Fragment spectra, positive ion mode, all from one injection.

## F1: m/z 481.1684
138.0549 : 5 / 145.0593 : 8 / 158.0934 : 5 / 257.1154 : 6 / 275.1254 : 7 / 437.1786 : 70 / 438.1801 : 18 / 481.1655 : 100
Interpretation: Composition C21H30NaO11+; not identified further. Retention 1.9 min.
Candidates for C21H30O11 [M+Na]+, with the chance of each: CC(C=CC1(O)C2(C)CC(OCC3OC(O)C(O)C(O)C3O)CC1(C)C(=O)O2)=CC(=O)O, p=0.08; CC1C(OC2OC(CO)C(O)C(O)C2O)CCC2(C)C(O)c3ccoc3C(O)(C(=O)O)C12, p=0.04; none of these, p=0.88

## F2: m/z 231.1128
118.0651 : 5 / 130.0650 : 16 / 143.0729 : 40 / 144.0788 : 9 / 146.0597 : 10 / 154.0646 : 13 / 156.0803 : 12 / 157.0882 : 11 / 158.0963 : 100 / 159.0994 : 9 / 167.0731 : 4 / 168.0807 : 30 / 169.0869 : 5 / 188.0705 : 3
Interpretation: [M+H]+ of Tetrahydroharman-3-carboxylic acid (C13H14N2O2); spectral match. CC1NC(C(=O)O)Cc2c1[nH]c1ccccc21 Isomers are not excluded. Retention 1.9 min.

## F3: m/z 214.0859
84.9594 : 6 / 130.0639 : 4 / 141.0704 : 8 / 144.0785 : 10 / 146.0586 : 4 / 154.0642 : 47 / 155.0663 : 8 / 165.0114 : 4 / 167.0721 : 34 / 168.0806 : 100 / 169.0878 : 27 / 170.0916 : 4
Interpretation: C13H12NO2+; most likely C13H11NO2 as [M+H]+. No structure assigned. Retention 1.9 min.
Candidates for C13H11NO2 [M+H]+, with the chance of each: 5-(1H-indol-3-yl)penta-2,4-dienoic acid, O=C(O)C=CC=Cc1c[nH]c2ccccc12, p=0.07; 2-(3H-pyrrolo[1,2-a]indol-3-yl)acetic acid, O=C(O)CC1C=Cn2c1cc1ccccc12, p=0.05; none of these, p=0.88

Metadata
Source given for the study: food metagenome
MS platform: maXis
Preparation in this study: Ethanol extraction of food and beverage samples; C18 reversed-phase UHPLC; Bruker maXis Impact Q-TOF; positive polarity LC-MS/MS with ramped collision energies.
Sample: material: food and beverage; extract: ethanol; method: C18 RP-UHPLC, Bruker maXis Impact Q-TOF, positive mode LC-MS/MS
Project: Global Foodomics dataset 3500
Keywords: food
